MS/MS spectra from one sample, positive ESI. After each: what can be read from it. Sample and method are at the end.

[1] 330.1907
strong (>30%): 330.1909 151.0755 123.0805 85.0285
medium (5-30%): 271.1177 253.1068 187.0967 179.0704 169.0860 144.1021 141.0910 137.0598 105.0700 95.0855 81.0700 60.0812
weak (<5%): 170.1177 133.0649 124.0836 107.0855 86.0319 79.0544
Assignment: [M+H]+ of CAR 9:2;O2, C16H27NO6 (rule-based lipid annotation). Retention 2.4 min.
Assigned peaks: m/z 330.1909 C16H28NO6+ precursor; m/z 271.1177 C13H19O6+ (loss of C3H9N); m/z 253.1068 C13H17O5+ (loss of C3H11NO); m/z 187.0967 C9H15O4+ (loss of C7H13NO2); m/z 179.0704 C10H11O3+ (loss of C6H17NO3); m/z 169.0860 C9H13O3+ (loss of C7H15NO3); m/z 151.0755 C9H11O2+ (loss of C7H17NO4); m/z 144.1021 C7H14NO2+ (loss of C9H14O4); m/z 141.0910 C8H13O2+ (loss of C8H15NO4); m/z 137.0598 C8H9O2+ (loss of C8H19NO4); m/z 133.0649 C9H9O+ (loss of C7H19NO5); m/z 123.0805 C8H11O+; m/z 105.0700 C8H9+; m/z 95.0855 C7H11+; m/z 85.0285 C4H5O2+; m/z 81.0700 C6H9+; m/z 79.0544 C6H7+; m/z 60.0812 C3H10N+

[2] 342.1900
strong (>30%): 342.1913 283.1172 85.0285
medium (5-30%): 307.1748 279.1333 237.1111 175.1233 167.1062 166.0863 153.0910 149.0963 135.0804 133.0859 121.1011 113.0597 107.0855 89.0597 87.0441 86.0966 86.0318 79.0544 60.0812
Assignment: Level 3: CAR 10:3;O2 | C17H27NO6 | [M+H]+. Retention 2.5 min.
Assigned peaks: m/z 342.1913 C17H28NO6+ precursor; m/z 283.1172 C14H19O6+ (loss of C3H9N); m/z 237.1111 C13H17O4+ (loss of C4H11NO2); m/z 167.1062 C10H15O2+ (loss of C7H13NO4); m/z 166.0863 C9H12NO2+ (loss of C8H16O4); m/z 153.0910 C9H13O2+ (loss of C8H15NO4); m/z 149.0963 C10H13O+ (loss of C7H15NO5); m/z 135.0804 C9H11O+; m/z 133.0859 C6H13O3+; m/z 121.1011 C9H13+; m/z 113.0597 C6H9O2+; m/z 107.0855 C8H11+; m/z 89.0597 C4H9O2+; m/z 87.0441 C4H7O2+; m/z 86.0966 C5H12N+; m/z 85.0285 C4H5O2+; m/z 79.0544 C6H7+; m/z 60.0812 C3H10N+

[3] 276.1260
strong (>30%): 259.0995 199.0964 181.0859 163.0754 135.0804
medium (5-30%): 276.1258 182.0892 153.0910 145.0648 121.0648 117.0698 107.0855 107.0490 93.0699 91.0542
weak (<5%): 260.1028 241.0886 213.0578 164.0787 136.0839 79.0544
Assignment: C12H22NO4S+; most likely C12H18O4S as [M+NH4]+. No structure assigned. Retention 2.5 min.
Assigned peaks: m/z 276.1258 C12H22NO4S+ precursor; m/z 259.0995 C12H19O4S+ (loss of NH3); m/z 199.0964 C10H15O4+ (loss of C2H7NS); m/z 181.0859 C10H13O3+ (loss of C2H9NOS); m/z 163.0754 C10H11O2+ (loss of C2H11NO2S); m/z 153.0910 C9H13O2+ (loss of C3H9NO2S); m/z 145.0648 C10H9O+ (loss of C2H13NO3S); m/z 135.0804 C9H11O+ (loss of C3H11NO3S); m/z 121.0648 C8H9O+ (loss of C4H13NO3S); m/z 117.0698 C9H9+ (loss of C3H13NO4S); m/z 107.0855 C8H11+ (loss of C4H11NO4S); m/z 107.0490 C7H7O+ (loss of C5H15NO3S); m/z 93.0699 C7H9+ (loss of C5H13NO4S); m/z 91.0542 C7H7+ (loss of C5H15NO4S); m/z 79.0544 C6H7+ (loss of C6H15NO4S)

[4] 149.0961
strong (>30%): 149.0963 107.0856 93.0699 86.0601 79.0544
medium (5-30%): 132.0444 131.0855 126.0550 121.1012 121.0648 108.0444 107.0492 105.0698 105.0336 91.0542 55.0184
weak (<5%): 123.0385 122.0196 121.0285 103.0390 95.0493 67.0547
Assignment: Ion formula C10H13O+; adduct and structure open. Retention 2.5 min.
Assigned peaks: m/z 149.0963 C10H13O+ precursor; m/z 131.0855 C10H11+ (loss of H2O); m/z 121.1012 C9H13+ (loss of CO); m/z 121.0648 C8H9O+ (loss of C2H4); m/z 107.0856 C8H11+ (loss of C2H2O); m/z 107.0492 C7H7O+ (loss of C3H6); m/z 105.0698 C8H9+ (loss of C2H4O); m/z 105.0336 C7H5O+ (loss of C3H8); m/z 95.0493 C6H7O+ (loss of C4H6); m/z 93.0699 C7H9+ (loss of C3H4O); m/z 91.0542 C7H7+ (loss of C3H6O); m/z 79.0544 C6H7+ (loss of C4H6O); m/z 67.0547 C5H7+ (loss of C5H6O); m/z 55.0184 C3H3O+ (loss of C7H10)

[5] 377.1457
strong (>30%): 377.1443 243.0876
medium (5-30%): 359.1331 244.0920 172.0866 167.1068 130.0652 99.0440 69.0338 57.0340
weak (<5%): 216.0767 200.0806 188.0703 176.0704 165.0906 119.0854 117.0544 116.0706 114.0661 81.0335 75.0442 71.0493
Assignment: Formula C17H20N4O6, ion [M+H]+. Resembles Riboflavin (Cc1cc2nc3c(O)nc(=O)nc-3n(CC(O)C(O)C(O)CO)c2cc1C) but not peak for peak; possibly an isomer. Belongs to Organoheterocyclic compounds / Pteridines and derivatives. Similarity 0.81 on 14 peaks. Retention 2.5 min.
Assigned peaks: m/z 377.1443 C17H21N4O6+ precursor; m/z 243.0876 C12H11N4O2+ (loss of C5H10O4); m/z 216.0767 C11H10N3O2+ (loss of C6H11NO4); m/z 172.0866 C10H10N3+; m/z 117.0544 C5H9O3+; m/z 99.0440 C5H7O2+; m/z 81.0335 C5H5O+; m/z 75.0442 C3H7O2+; m/z 71.0493 C4H7O+; m/z 69.0338 C4H5O+; m/z 57.0340 C3H5O+

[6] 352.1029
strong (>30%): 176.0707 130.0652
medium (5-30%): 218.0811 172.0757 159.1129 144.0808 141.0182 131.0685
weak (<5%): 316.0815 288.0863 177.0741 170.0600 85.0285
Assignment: C16H18NO8+; most likely C16H17NO8 as [M+H]+. No structure assigned. Retention 2.5 min.
Candidates for C16H17NO8 [M+H]+, with the chance of each: O=C(O)Cc1cn(C2OC(C(=O)O)C(O)C(O)C2O)c2ccccc12 (in silico): 19%; Indolylacetylglucuronide, O=C(Cc1c[nH]c2ccccc12)OC1OC(C(=O)O)C(O)C(O)C1O: 4%; not listed: 77%
Assigned peaks: m/z 218.0811 C12H12NO3+ (loss of C4H6O5); m/z 176.0707 C10H10NO2+ (loss of C6H8O6); m/z 172.0757 C11H10NO+ (loss of C5H8O7); m/z 144.0808 C10H10N+; m/z 141.0182 C6H5O4+; m/z 130.0652 C9H8N+; m/z 85.0285 C4H5O2+

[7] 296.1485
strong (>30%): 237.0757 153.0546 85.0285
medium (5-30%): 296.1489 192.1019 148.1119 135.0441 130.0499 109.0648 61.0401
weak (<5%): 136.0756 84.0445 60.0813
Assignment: Ion formula C15H22NO5+; adduct and structure open. Retention 2.5 min.
Candidates for C15H21NO5 [M+H]+, with the chance of each: COc1ccc(C(=O)OC(CC(=O)[O-])C[N+](C)(C)C)cc1 (in silico): 10%; COc1cccc(C(=O)OC(CC(=O)[O-])C[N+](C)(C)C)c1 (in silico): 6%; not listed: 84%
Assigned peaks: m/z 296.1489 C15H22NO5+ precursor; m/z 237.0757 C12H13O5+ (loss of C3H9N); m/z 192.1019 C11H14NO2+ (loss of C4H8O3); m/z 153.0546 C8H9O3+ (loss of C7H13NO2); m/z 148.1119 C10H14N+ (loss of C5H8O5); m/z 136.0756 C8H10NO+ (loss of C7H12O4); m/z 135.0441 C8H7O2+ (loss of C7H15NO3); m/z 130.0499 C5H8NO3+ (loss of C10H14O2); m/z 109.0648 C7H9O+ (loss of C8H13NO4); m/z 85.0285 C4H5O2+

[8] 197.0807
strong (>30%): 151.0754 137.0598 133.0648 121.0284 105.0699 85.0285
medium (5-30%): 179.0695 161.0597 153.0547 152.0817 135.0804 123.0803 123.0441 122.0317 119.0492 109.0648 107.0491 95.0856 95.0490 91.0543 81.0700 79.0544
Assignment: Ion formula C10H13O4+; adduct and structure open. Retention 2.5 min.
Assigned peaks: m/z 179.0695 C10H11O3+ (loss of H2O); m/z 161.0597 C10H9O2+ (loss of 2 H2O); m/z 153.0547 C8H9O3+ (loss of C2H4O); m/z 151.0754 C9H11O2+ (loss of CH2O2); m/z 137.0598 C8H9O2+ (loss of C2H4O2); m/z 135.0804 C9H11O+ (loss of CH2O3); m/z 133.0648 C9H9O+ (loss of CH2O2 + H2O); m/z 123.0803 C8H11O+ (loss of C2H2O3); m/z 123.0441 C7H7O2+ (loss of C3H6O2); m/z 121.0284 C7H5O2+ (loss of C3H8O2); m/z 119.0492 C8H7O+ (loss of C2H6O3); m/z 109.0648 C7H9O+ (loss of C3H4O3); m/z 107.0491 C7H7O+ (loss of C3H6O3); m/z 105.0699 C8H9+ (loss of C2H4O4); m/z 95.0856 C7H11+ (loss of C3H2O4); m/z 95.0490 C6H7O+ (loss of C4H6O3); m/z 91.0543 C7H7+ (loss of C3H6O4); m/z 85.0285 C4H5O2+ (loss of C6H8O2); m/z 81.0700 C6H9+ (loss of C4H4O4); m/z 79.0544 C6H7+ (loss of C4H6O4)

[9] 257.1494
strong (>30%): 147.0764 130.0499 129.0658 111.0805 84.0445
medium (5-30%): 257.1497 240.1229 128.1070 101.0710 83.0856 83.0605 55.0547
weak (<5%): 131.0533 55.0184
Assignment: Ion formula C12H21N2O4+; adduct and structure open. Likely class: Carboxylic acids and derivatives. Retention 2.6 min.
Assigned peaks: m/z 257.1497 C12H21N2O4+ precursor; m/z 240.1229 C12H18NO4+ (loss of NH3); m/z 147.0764 C5H11N2O3+ (loss of C7H10O); m/z 130.0499 C5H8NO3+ (loss of C7H13NO); m/z 129.0658 C5H9N2O2+ (loss of C7H12O2); m/z 128.1070 C7H14NO+ (loss of C5H7NO3); m/z 111.0805 C7H11O+ (loss of C5H10N2O3); m/z 101.0710 C4H9N2O+ (loss of C8H12O3); m/z 84.0445 C4H6NO+ (loss of C8H15NO3); m/z 83.0856 C6H11+ (loss of C6H10N2O4); m/z 83.0605 C4H7N2+ (loss of C8H14O4); m/z 55.0547 C4H7+

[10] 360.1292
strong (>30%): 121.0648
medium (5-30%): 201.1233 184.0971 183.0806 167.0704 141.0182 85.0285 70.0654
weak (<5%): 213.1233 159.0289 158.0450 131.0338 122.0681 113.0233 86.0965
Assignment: C15H22NO9+; most likely C15H18O9 as [M+NH4]+. No structure assigned. Likely class: Organooxygen compounds. Retention 2.6 min.
Assigned peaks: m/z 184.0971 C9H14NO3+ (loss of C6H8O6); m/z 183.0806 C13H11O+ (loss of C2H11NO8); m/z 167.0704 C9H11O3+ (loss of C6H11NO6); m/z 159.0289 C6H7O5+; m/z 141.0182 C6H5O4+; m/z 131.0338 C5H7O4+; m/z 121.0648 C8H9O+; m/z 85.0285 C4H5O2+

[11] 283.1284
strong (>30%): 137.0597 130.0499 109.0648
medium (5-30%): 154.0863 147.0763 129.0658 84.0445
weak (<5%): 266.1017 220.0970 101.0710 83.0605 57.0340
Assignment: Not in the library, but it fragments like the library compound (CC=CC=CC(=O)NC(CCC(N)=O)C(=O)O) offset by +42.0106 = +C2H2O. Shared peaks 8, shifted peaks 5. That gives C13H18N2O5 ([M+H]+). The formula is firmer than the structure. Retention 2.6 min.
Assigned peaks: m/z 266.1017 C13H16NO5+ (loss of NH3); m/z 154.0863 C8H12NO2+ (loss of C5H7NO3); m/z 147.0763 C5H11N2O3+ (loss of C8H8O2); m/z 137.0597 C8H9O2+ (loss of C5H10N2O3); m/z 130.0499 C5H8NO3+ (loss of C8H11NO2); m/z 129.0658 C5H9N2O2+ (loss of C8H10O3); m/z 109.0648 C7H9O+ (loss of C6H10N2O4); m/z 101.0710 C4H9N2O+ (loss of C9H10O4); m/z 84.0445 C4H6NO+ (loss of C9H13NO4); m/z 83.0605 C4H7N2+; m/z 57.0340 C3H5O+

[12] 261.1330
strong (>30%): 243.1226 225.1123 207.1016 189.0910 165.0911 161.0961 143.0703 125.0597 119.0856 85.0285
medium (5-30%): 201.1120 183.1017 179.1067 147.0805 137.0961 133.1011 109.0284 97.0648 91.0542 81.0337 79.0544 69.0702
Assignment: C12H21O6+; most likely C12H20O6 as [M+H]+. No structure assigned. Retention 2.6 min.
Assigned peaks: m/z 243.1226 C12H19O5+ (loss of H2O); m/z 225.1123 C12H17O4+ (loss of 2 H2O); m/z 207.1016 C12H15O3+ (loss of 3 H2O); m/z 201.1120 C10H17O4+ (loss of C2H4O2); m/z 189.0910 C12H13O2+ (loss of H8O4); m/z 183.1017 C10H15O3+ (loss of C2H6O3); m/z 179.1067 C11H15O2+ (loss of CH6O4); m/z 165.0911 C10H13O2+ (loss of C2H8O4); m/z 161.0961 C11H13O+ (loss of CH8O5); m/z 147.0805 C10H11O+ (loss of C2H10O5); m/z 143.0703 C7H11O3+ (loss of C5H10O3); m/z 137.0961 C9H13O+ (loss of C3H8O5); m/z 133.1011 C10H13+ (loss of C2H8O6); m/z 125.0597 C7H9O2+ (loss of C5H12O4); m/z 119.0856 C9H11+ (loss of C3H10O6); m/z 109.0284 C6H5O2+ (loss of C6H16O4); m/z 97.0648 C6H9O+ (loss of C6H12O5); m/z 91.0542 C7H7+ (loss of C5H14O6); m/z 85.0285 C4H5O2+ (loss of C8H16O4); m/z 81.0337 C5H5O+ (loss of C7H16O5); m/z 79.0544 C6H7+ (loss of C6H14O6); m/z 69.0702 C5H9+ (loss of C7H12O6)

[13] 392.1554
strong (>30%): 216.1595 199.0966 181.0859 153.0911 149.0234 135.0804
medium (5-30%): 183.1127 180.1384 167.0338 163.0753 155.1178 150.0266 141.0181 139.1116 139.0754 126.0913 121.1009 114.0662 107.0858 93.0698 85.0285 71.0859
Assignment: Ion formula C16H26NO10+; adduct and structure open. Retention 2.6 min.
Assigned peaks: m/z 216.1595 C11H22NO3+ (loss of C5H4O7); m/z 199.0966 C10H15O4+ (loss of C6H11NO6); m/z 181.0859 C10H13O3+; m/z 180.1384 C11H18NO+; m/z 167.0338 C8H7O4+; m/z 163.0753 C10H11O2+; m/z 153.0911 C9H13O2+; m/z 149.0234 C8H5O3+; m/z 141.0181 C6H5O4+; m/z 139.1116 C9H15O+; m/z 139.0754 C8H11O2+; m/z 135.0804 C9H11O+; m/z 121.1009 C9H13+; m/z 107.0858 C8H11+; m/z 93.0698 C7H9+; m/z 85.0285 C4H5O2+; m/z 71.0859 C5H11+

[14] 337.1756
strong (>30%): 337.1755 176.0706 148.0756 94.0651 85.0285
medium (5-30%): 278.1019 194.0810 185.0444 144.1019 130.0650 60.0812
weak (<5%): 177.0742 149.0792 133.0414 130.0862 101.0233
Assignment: C17H25N2O5+; most likely C17H24N2O5 as [M+H]+. No structure assigned. Retention 2.6 min.
Candidates for C17H24N2O5 [M+H]+, with the chance of each: C[N+](C)(C)CC(CC(=O)[O-])OC(=O)CCC(=O)Nc1ccccc1 (in silico): 22%; not listed: 78%
Assigned peaks: m/z 337.1755 C17H25N2O5+ precursor; m/z 278.1019 C14H16NO5+ (loss of C3H9N); m/z 194.0810 C10H12NO3+ (loss of C7H13NO2); m/z 185.0444 C8H9O5+ (loss of C9H16N2); m/z 176.0706 C10H10NO2+ (loss of C7H15NO3); m/z 148.0756 C9H10NO+ (loss of C8H15NO4); m/z 144.1019 C7H14NO2+ (loss of C10H11NO3); m/z 130.0862 C6H12NO2+; m/z 130.0650 C9H8N+; m/z 94.0651 C6H8N+; m/z 85.0285 C4H5O2+; m/z 60.0812 C3H10N+

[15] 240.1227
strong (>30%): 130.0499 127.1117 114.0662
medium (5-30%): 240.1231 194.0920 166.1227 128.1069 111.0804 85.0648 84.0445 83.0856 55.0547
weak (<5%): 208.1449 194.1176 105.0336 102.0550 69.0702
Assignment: Ion formula C12H18NO4+; adduct and structure open. Likely class: Carboxylic acids and derivatives. Retention 2.6 min.
Candidates for C12H19NO5 [M+H-H2O]+, with the chance of each: 2-[[(E)-hept-2-enoyl]amino]pentanedioic acid, CCCCC=CC(=O)NC(CCC(=O)O)C(=O)O: 33%; not listed: 67%
Assigned peaks: m/z 240.1231 C12H18NO4+ precursor; m/z 194.1176 C11H16NO2+ (loss of CH2O2); m/z 166.1227 C10H16NO+ (loss of C2H2O3); m/z 130.0499 C5H8NO3+ (loss of C7H10O); m/z 128.1069 C7H14NO+ (loss of C5H4O3); m/z 127.1117 C8H15O+ (loss of C4H3NO3); m/z 111.0804 C7H11O+ (loss of C5H7NO3); m/z 105.0336 C7H5O+ (loss of C5H13NO3); m/z 85.0648 C5H9O+ (loss of C7H9NO3); m/z 84.0445 C4H6NO+ (loss of C8H12O3); m/z 83.0856 C6H11+ (loss of C6H7NO4); m/z 55.0547 C4H7+ (loss of C8H11NO4)

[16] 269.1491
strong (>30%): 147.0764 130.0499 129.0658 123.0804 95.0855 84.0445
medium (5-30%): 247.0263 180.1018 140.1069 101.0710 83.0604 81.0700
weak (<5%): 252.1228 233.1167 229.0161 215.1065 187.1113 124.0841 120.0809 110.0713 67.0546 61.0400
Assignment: C13H21N2O4+; most likely C13H20N2O4 as [M+H]+. No structure assigned. Likely class: Carboxylic acids and derivatives. Retention 2.6 min.
Assigned peaks: m/z 252.1228 C13H18NO4+ (loss of NH3); m/z 180.1018 C10H14NO2+ (loss of C3H7NO2); m/z 147.0764 C5H11N2O3+ (loss of C8H10O); m/z 140.1069 C8H14NO+ (loss of C5H7NO3); m/z 130.0499 C5H8NO3+ (loss of C8H13NO); m/z 129.0658 C5H9N2O2+ (loss of C8H12O2); m/z 123.0804 C8H11O+ (loss of C5H10N2O3); m/z 120.0809 C8H10N+ (loss of C5H11NO4); m/z 101.0710 C4H9N2O+ (loss of C9H12O3); m/z 95.0855 C7H11+ (loss of C6H10N2O4); m/z 84.0445 C4H6NO+ (loss of C9H15NO3); m/z 83.0604 C4H7N2+ (loss of C9H14O4); m/z 81.0700 C6H9+ (loss of C7H12N2O4); m/z 67.0546 C5H7+

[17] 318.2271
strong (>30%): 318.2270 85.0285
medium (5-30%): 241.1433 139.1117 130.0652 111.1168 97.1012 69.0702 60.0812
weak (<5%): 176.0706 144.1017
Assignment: [M+H]+ of CAR 9:0;O, C16H31NO5 (rule-based lipid annotation). Only the carbons, unsaturation and extra oxygens of the chain are known. Retention 2.7 min.
Assigned peaks: m/z 318.2270 C16H32NO5+ precursor; m/z 241.1433 C13H21O4+ (loss of C3H11NO); m/z 139.1117 C9H15O+ (loss of C7H17NO4); m/z 130.0652 C9H8N+ (loss of C7H24O5); m/z 111.1168 C8H15+; m/z 97.1012 C7H13+; m/z 85.0285 C4H5O2+; m/z 69.0702 C5H9+; m/z 60.0812 C3H10N+

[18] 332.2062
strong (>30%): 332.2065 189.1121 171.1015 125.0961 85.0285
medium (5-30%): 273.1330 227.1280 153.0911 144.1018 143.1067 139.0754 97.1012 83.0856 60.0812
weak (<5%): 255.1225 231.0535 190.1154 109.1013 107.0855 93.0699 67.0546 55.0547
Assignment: acylcarnitine; CAR 9:1;O2; C16H29NO6; [M+H]+. Retention 2.7 min.
Assigned peaks: m/z 332.2065 C16H30NO6+ precursor; m/z 273.1330 C13H21O6+ (loss of C3H9N); m/z 227.1280 C12H19O4+ (loss of C4H11NO2); m/z 189.1121 C9H17O4+ (loss of C7H13NO2); m/z 171.1015 C9H15O3+ (loss of C7H15NO3); m/z 153.0911 C9H13O2+ (loss of C7H17NO4); m/z 144.1018 C7H14NO2+ (loss of C9H16O4); m/z 143.1067 C8H15O2+ (loss of C8H15NO4); m/z 139.0754 C8H11O2+ (loss of C8H19NO4); m/z 125.0961 C8H13O+; m/z 109.1013 C8H13+; m/z 107.0855 C8H11+; m/z 97.1012 C7H13+; m/z 85.0285 C4H5O2+; m/z 83.0856 C6H11+; m/z 67.0546 C5H7+; m/z 60.0812 C3H10N+

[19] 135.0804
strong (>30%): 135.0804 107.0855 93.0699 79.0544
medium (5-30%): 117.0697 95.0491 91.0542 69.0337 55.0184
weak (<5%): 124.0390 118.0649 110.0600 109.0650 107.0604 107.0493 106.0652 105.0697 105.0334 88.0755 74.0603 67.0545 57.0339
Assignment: Ion formula C9H11O+; adduct and structure open. Retention 2.7 min.
Assigned peaks: m/z 135.0804 C9H11O+ precursor; m/z 117.0697 C9H9+ (loss of H2O); m/z 107.0855 C8H11+ (loss of CO); m/z 107.0493 C7H7O+ (loss of C2H4); m/z 105.0697 C8H9+ (loss of CH2O); m/z 105.0334 C7H5O+ (loss of C2H6); m/z 95.0491 C6H7O+ (loss of C3H4); m/z 93.0699 C7H9+ (loss of C2H2O); m/z 91.0542 C7H7+ (loss of C2H4O); m/z 79.0544 C6H7+ (loss of C3H4O); m/z 69.0337 C4H5O+ (loss of C5H6); m/z 67.0545 C5H7+ (loss of C4H4O); m/z 57.0339 C3H5O+ (loss of C6H6); m/z 55.0184 C3H3O+ (loss of C6H8)

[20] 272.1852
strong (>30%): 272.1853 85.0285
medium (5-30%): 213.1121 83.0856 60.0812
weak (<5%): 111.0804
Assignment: acylcarnitine; CAR 7:1; C14H25NO4; [M+H]+. Retention 2.7 min.
Assigned peaks: m/z 272.1853 C14H26NO4+ precursor; m/z 213.1121 C11H17O4+ (loss of C3H9N); m/z 111.0804 C7H11O+ (loss of C7H15NO3); m/z 85.0285 C4H5O2+ (loss of C10H21NO2); m/z 83.0856 C6H11+ (loss of C8H15NO4); m/z 60.0812 C3H10N+

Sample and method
Sample origin: Homo sapiens
MS platform: Q Exactive
Study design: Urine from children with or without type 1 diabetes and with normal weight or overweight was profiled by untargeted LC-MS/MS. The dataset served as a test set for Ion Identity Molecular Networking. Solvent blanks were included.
Material: urine
Method: C18 RP-UHPLC, positive mode, Q Exactive
Data set: IIN - Seed Urine Data
